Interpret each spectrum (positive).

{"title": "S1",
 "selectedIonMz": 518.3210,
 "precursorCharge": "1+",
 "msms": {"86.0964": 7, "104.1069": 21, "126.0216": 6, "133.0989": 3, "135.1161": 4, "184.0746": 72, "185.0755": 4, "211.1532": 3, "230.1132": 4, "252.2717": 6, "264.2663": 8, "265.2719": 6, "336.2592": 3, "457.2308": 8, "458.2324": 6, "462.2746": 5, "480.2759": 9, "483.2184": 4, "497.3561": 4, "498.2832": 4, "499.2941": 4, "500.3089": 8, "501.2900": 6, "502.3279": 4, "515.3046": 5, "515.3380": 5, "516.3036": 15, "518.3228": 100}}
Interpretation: lysophosphatidylcholine; LPC 18:3; C26H48NO7P; [M+H]+. Double-bond position and branching are not determined. Retention 407 s.
Peak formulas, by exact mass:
  m/z 86.0964 C5H12N+
  m/z 104.1069 C5H14NO+
  m/z 135.1161 C10H15+
  m/z 230.1132 C7H21NO5P+
  m/z 264.2663 C18H34N+
  m/z 500.3089 C26H47NO6P+
  m/z 518.3228 C26H49NO7P+ (precursor)

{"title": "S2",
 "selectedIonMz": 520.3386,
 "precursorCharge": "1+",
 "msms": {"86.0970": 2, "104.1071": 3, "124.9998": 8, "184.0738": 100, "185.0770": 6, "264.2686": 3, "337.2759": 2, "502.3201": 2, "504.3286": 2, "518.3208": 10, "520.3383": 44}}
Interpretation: lysophosphatidylcholine; LPC 18:2; C26H50NO7P; [M+H]+. Retention 417 s.
Peak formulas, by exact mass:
  m/z 124.9998 C2H6O4P+
  m/z 520.3383 C26H51NO7P+ (precursor)

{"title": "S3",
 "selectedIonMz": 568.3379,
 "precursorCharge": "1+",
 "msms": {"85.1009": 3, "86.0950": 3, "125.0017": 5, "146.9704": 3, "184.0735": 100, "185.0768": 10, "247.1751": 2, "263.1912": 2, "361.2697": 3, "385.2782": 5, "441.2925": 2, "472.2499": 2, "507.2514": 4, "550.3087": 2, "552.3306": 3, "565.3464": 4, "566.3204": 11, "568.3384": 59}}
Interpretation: Ion formula C30H51NO7P+; adduct and structure open. Retention 424 s.
Peak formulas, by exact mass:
  m/z 184.0735 C5H15NO4P+
  m/z 568.3384 C30H51NO7P+ (precursor)

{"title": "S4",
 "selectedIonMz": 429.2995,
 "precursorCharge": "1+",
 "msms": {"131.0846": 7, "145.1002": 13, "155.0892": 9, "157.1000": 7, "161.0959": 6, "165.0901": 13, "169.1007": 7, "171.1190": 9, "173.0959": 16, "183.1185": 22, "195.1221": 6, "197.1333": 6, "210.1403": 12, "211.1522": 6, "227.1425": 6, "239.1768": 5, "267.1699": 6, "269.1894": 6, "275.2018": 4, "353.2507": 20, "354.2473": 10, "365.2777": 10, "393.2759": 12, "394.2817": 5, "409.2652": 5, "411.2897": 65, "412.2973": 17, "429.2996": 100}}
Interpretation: Ion formula C27H41O4+; adduct and structure open. Retention 429 s.
Peak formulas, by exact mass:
  m/z 131.0846 C10H11+
  m/z 145.1002 C11H13+
  m/z 157.1000 C12H13+
  m/z 161.0959 C11H13O+
  m/z 165.0901 C10H13O2+
  m/z 169.1007 C13H13+
  m/z 173.0959 C12H13O+
  m/z 183.1185 C14H15+
  m/z 197.1333 C15H17+
  m/z 227.1425 C16H19O+
  m/z 239.1768 C18H23+
  m/z 269.1894 C19H25O+
  m/z 275.2018 C18H27O2+
  m/z 353.2507 C24H33O2+
  m/z 393.2759 C27H37O2+
  m/z 411.2897 C27H39O3+
  m/z 429.2996 C27H41O4+ (precursor)

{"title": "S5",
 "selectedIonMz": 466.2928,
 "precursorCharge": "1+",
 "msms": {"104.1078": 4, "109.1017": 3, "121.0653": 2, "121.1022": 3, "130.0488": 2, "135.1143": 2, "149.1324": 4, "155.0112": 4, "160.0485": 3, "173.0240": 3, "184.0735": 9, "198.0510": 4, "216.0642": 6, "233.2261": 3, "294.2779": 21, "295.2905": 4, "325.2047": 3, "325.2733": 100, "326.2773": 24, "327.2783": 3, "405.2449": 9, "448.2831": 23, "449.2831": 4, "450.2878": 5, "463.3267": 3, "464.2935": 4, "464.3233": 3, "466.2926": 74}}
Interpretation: Ion formula C22H45NO7P+; adduct and structure open. Retention 436 s.
Peak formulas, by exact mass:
  m/z 149.1324 C11H17+
  m/z 294.2779 C19H36NO+
  m/z 325.2733 C20H37O3+
  m/z 448.2831 C22H43NO6P+
  m/z 466.2926 C22H45NO7P+ (precursor)

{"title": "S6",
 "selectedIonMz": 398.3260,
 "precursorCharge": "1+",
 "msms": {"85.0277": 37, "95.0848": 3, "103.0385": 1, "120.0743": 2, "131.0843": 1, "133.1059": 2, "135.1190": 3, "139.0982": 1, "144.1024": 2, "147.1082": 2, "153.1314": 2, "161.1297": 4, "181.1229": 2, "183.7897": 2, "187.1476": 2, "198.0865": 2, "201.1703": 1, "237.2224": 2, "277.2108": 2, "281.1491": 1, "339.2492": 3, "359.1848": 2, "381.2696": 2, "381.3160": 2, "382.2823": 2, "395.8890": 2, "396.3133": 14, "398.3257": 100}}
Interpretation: [M+H]+ of CAR 16:1, C23H43NO4 (rule-based lipid annotation). Retention 438 s.
Peak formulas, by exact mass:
  m/z 85.0277 C4H5O2+
  m/z 95.0848 C7H11+
  m/z 144.1024 C7H14NO2+
  m/z 181.1229 C11H17O2+
  m/z 187.1476 C14H19+
  m/z 237.2224 C16H29O+
  m/z 339.2492 C20H35O4+
  m/z 398.3257 C23H44NO4+ (precursor)

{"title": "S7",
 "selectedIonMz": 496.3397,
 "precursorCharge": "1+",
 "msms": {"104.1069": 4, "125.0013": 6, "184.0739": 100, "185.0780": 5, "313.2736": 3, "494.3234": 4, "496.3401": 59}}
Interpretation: Fragments are those of a lysophosphatidylcholine. Mass fits LPC 16:0, C24H50NO7P, as [M+H]+. Retention 441 s.
Peak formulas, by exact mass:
  m/z 125.0013 C2H6O4P+
  m/z 496.3401 C24H51NO7P+ (precursor)

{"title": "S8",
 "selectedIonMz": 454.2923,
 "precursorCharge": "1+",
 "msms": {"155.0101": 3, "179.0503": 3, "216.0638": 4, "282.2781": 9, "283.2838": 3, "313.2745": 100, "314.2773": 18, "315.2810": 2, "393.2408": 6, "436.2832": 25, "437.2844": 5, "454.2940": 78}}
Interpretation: [M+H]+ of LPE 16:0, C21H44NO7P (rule-based lipid annotation). Retention 443 s.
Peak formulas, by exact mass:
  m/z 282.2781 C18H36NO+
  m/z 313.2745 C19H37O3+
  m/z 393.2408 C19H38O6P+
  m/z 436.2832 C21H43NO6P+
  m/z 454.2940 C21H45NO7P+ (precursor)

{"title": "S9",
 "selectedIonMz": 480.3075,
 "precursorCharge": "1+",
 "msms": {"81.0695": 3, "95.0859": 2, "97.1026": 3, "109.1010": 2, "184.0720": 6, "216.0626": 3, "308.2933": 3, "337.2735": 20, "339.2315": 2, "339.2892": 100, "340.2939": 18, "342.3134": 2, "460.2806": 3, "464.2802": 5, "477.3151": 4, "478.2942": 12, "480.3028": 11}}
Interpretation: Ion formula C23H47NO7P+; adduct and structure open. Retention 446 s.
Peak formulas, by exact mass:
  m/z 184.0720 C5H15NO4P+
  m/z 337.2735 C21H37O3+
  m/z 339.2892 C21H39O3+
  m/z 464.2802 C22H43NO7P+
  m/z 480.3028 C23H47NO7P+ (precursor)

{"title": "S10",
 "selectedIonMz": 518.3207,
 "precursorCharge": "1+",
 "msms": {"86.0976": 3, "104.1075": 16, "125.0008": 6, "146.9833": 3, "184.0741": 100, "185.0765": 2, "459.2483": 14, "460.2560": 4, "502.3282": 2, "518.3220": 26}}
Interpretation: Ion formula C24H50NNaO7P+; adduct and structure open. Likely class: Glycerophospholipids. Retention 451 s.
Peak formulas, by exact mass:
  m/z 104.1075 C5H14NO+
  m/z 459.2483 C21H41NaO7P+
  m/z 518.3220 C24H50NNaO7P+ (precursor)

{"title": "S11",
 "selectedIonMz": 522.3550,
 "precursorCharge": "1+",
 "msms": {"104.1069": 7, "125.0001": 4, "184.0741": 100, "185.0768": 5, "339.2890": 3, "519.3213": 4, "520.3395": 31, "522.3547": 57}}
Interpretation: LPC 18:1, C26H52NO7P, [M+H]+; lysophosphatidylcholine by its class-specific fragments. Retention 453 s.
Peak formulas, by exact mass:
  m/z 104.1069 C5H14NO+
  m/z 522.3547 C26H53NO7P+ (precursor)

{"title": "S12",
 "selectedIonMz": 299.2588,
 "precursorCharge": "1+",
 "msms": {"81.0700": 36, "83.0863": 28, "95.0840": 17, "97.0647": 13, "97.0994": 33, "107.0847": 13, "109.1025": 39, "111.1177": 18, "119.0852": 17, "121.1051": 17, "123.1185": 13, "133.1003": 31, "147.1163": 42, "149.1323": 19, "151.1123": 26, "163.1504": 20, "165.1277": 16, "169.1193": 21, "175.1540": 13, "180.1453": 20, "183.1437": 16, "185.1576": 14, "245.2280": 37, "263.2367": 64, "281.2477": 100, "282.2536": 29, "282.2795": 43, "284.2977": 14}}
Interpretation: Ion formula C18H35O3+; adduct and structure open. Retention 454 s.
Peak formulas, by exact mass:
  m/z 81.0700 C6H9+
  m/z 83.0863 C6H11+
  m/z 95.0840 C7H11+
  m/z 97.0647 C6H9O+
  m/z 97.0994 C7H13+
  m/z 107.0847 C8H11+
  m/z 109.1025 C8H13+
  m/z 111.1177 C8H15+
  m/z 119.0852 C9H11+
  m/z 123.1185 C9H15+
  m/z 133.1003 C10H13+
  m/z 147.1163 C11H15+
  m/z 149.1323 C11H17+
  m/z 151.1123 C10H15O+
  m/z 245.2280 C18H29+
  m/z 263.2367 C18H31O+
  m/z 281.2477 C18H33O2+
Ranked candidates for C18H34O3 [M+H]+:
  FA 18:1+1O, CCCCCCCCC1OC1CCCCCCCC(=O)O: 44%
  9-(5-pentyloxolan-2-yl)nonanoic acid, CCCCCC1CCC(CCCCCCCCC(=O)O)O1: 4%
  not listed: 52%

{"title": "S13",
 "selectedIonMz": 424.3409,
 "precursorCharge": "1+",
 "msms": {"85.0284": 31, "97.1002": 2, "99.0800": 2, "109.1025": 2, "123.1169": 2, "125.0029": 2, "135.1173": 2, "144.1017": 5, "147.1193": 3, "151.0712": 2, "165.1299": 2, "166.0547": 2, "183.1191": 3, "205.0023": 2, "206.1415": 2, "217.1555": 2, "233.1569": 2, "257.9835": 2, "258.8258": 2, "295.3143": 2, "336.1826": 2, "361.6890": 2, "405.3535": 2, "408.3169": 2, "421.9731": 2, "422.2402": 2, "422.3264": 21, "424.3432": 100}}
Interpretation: Ion formula C25H46NO4+; adduct and structure open. Retention 455 s.
Peak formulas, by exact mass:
  m/z 85.0284 C4H5O2+
  m/z 97.1002 C7H13+
  m/z 99.0800 C6H11O+
  m/z 109.1025 C8H13+
  m/z 123.1169 C9H15+
  m/z 135.1173 C10H15+
  m/z 144.1017 C7H14NO2+
  m/z 424.3432 C25H46NO4+ (precursor)

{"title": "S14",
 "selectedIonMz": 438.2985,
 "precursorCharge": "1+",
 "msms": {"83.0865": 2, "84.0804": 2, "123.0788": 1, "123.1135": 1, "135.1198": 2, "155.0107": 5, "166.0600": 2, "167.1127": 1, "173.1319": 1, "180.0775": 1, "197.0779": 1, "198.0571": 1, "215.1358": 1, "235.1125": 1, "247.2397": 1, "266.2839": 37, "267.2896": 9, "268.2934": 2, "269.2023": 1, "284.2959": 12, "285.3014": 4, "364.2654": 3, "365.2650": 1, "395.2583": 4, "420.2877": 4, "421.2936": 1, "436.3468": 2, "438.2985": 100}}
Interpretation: C21H45NO6P+; most likely C21H44NO6P as [M+H]+. No structure assigned. Retention 458 s.
Peak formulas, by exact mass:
  m/z 83.0865 C6H11+
  m/z 84.0804 C5H10N+
  m/z 155.0107 C3H8O5P+
  m/z 266.2839 C18H36N+
  m/z 284.2959 C18H38NO+
  m/z 395.2583 C19H40O6P+
  m/z 420.2877 C21H43NO5P+
  m/z 438.2985 C21H45NO6P+ (precursor)

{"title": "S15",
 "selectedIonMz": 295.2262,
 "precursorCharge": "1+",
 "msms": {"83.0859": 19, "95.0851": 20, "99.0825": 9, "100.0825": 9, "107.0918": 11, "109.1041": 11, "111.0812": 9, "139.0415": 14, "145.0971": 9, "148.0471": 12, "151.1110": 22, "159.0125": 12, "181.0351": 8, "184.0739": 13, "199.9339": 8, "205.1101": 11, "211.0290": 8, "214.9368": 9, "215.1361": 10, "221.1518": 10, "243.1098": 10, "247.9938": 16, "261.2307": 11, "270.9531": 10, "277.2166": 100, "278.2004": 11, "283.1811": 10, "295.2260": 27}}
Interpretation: Ion formula C18H31O3+; adduct and structure open. Retention 470 s.
Peak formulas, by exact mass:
  m/z 83.0859 C6H11+
  m/z 95.0851 C7H11+
  m/z 111.0812 C7H11O+
  m/z 151.1110 C10H15O+
  m/z 221.1518 C14H21O2+
  m/z 277.2166 C18H29O2+
  m/z 295.2260 C18H31O3+ (precursor)

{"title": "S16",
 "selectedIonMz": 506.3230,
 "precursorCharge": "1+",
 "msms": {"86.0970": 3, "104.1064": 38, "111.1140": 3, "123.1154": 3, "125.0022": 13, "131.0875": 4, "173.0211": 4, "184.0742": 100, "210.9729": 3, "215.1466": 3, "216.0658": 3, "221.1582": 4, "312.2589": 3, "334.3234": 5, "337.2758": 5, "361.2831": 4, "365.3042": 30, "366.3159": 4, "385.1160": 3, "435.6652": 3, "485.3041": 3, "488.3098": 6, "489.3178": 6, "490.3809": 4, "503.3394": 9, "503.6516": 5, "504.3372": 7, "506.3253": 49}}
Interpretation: Ion formula C25H49NO7P+; adduct and structure open. Retention 473 s.
Peak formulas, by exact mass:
  m/z 104.1064 C5H14NO+
  m/z 173.0211 C3H10O6P+
  m/z 365.3042 C23H41O3+
  m/z 488.3098 C25H47NO6P+
  m/z 506.3253 C25H49NO7P+ (precursor)

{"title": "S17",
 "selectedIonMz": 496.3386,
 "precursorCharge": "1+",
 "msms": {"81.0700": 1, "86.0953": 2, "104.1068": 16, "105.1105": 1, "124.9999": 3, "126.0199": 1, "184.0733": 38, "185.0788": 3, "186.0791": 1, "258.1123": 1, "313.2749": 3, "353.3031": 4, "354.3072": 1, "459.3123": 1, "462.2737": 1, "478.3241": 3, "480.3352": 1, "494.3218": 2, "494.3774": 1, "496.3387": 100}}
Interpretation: lysophosphatidylcholine; LPC 16:0; C24H50NO7P; [M+H]+. The spectrum gives chain length, not branching or attachment site. Retention 475 s.
Peak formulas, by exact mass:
  m/z 86.0953 C5H12N+
  m/z 104.1068 C5H14NO+
  m/z 124.9999 C2H6O4P+
  m/z 184.0733 C5H15NO4P+
  m/z 313.2749 C19H37O3+
  m/z 353.3031 C22H41O3+
  m/z 478.3241 C24H49NO6P+
  m/z 496.3387 C24H51NO7P+ (precursor)

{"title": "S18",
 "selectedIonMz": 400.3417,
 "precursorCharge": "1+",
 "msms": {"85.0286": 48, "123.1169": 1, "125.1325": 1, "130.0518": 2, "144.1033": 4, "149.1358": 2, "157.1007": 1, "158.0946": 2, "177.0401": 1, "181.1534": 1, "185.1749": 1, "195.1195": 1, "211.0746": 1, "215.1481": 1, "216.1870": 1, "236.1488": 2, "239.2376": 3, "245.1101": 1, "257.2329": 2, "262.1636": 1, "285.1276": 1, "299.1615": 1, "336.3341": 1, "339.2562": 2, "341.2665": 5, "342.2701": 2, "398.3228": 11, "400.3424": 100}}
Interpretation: CAR 16:0, C23H45NO4, [M+H]+; acylcarnitine by its class-specific fragments. Retention 475 s.
Peak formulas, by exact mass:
  m/z 85.0286 C4H5O2+
  m/z 144.1033 C7H14NO2+
  m/z 239.2376 C16H31O+
  m/z 341.2665 C20H37O4+
  m/z 400.3424 C23H46NO4+ (precursor)

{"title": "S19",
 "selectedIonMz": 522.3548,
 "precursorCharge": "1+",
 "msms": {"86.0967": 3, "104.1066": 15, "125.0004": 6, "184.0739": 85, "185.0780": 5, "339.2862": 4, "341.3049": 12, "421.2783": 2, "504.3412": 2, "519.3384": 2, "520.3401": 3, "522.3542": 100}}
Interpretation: Lipid: LPC 18:1 (C26H52NO7P, [M+H]+). Retention 488 s.
Peak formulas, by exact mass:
  m/z 104.1066 C5H14NO+
  m/z 125.0004 C2H6O4P+
  m/z 339.2862 C21H39O3+
  m/z 341.3049 C21H41O3+
  m/z 522.3542 C26H53NO7P+ (precursor)

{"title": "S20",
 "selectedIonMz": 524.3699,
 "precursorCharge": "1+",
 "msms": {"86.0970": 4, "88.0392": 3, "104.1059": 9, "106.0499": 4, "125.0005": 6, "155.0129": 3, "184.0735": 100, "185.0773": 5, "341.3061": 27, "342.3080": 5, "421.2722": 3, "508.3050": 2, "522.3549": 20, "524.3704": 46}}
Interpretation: lysophosphatidylcholine; LPC 18:0; C26H54NO7P; [M+H]+. The spectrum gives chain length, not branching or attachment site. Retention 492 s.
Peak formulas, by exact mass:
  m/z 104.1059 C5H14NO+
  m/z 106.0499 C3H8NO3+
  m/z 125.0005 C2H6O4P+
  m/z 184.0735 C5H15NO4P+
  m/z 341.3061 C21H41O3+
  m/z 524.3704 C26H55NO7P+ (precursor)

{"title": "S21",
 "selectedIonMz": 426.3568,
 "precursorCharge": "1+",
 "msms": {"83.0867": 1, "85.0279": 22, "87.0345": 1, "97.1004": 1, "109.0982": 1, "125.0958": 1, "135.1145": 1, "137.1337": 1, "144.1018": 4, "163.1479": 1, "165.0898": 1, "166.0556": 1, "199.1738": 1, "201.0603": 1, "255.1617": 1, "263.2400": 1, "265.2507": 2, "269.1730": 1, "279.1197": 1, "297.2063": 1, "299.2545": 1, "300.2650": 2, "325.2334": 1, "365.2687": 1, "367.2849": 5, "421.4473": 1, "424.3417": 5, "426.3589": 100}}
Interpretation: acylcarnitine; CAR 18:1; C25H47NO4; [M+H]+. Retention 493 s.
Peak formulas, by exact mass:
  m/z 85.0279 C4H5O2+
  m/z 97.1004 C7H13+
  m/z 125.0958 C8H13O+
  m/z 137.1337 C10H17+
  m/z 144.1018 C7H14NO2+
  m/z 163.1479 C12H19+
  m/z 265.2507 C18H33O+
  m/z 297.2063 C17H29O4+
  m/z 299.2545 C18H35O3+
  m/z 367.2849 C22H39O4+
  m/z 426.3589 C25H48NO4+ (precursor)

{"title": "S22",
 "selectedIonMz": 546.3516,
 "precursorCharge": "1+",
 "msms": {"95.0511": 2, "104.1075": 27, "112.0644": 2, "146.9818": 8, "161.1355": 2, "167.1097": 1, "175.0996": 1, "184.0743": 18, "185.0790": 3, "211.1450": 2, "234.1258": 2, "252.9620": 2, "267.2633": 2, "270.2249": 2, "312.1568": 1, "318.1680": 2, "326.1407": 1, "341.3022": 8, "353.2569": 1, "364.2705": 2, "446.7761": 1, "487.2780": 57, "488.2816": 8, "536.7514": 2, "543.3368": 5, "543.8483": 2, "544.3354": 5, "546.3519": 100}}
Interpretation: [M+Na]+ of LPC 18:0, C26H54NO7P. Retention 500 s.
Peak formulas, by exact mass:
  m/z 104.1075 C5H14NO+
  m/z 146.9818 C2H5NaO4P+
  m/z 341.3022 C21H41O3+
  m/z 487.2780 C23H45NaO7P+
  m/z 546.3519 C26H54NNaO7P+ (precursor)

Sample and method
Organism or sample type: Mus musculus
Acquired on: maXis
Study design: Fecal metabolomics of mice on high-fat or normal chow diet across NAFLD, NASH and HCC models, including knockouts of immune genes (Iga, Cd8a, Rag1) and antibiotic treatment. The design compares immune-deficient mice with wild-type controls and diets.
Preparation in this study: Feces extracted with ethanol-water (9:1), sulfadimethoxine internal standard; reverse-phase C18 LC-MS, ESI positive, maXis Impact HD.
Sample metadata: time: 11 months; treatment: high-fat diet; genotype: Cd8a knockout; method: reverse phase C18, ESI positive, maXis Impact HD; antibiotics: ampicillin, vancomycin, neomycin, metronidazole; material: feces; strain: C57Bl/6; extract: ethanol-water (9:1); health: NASH, obesity, HCC,CD8KO, ABX
Project: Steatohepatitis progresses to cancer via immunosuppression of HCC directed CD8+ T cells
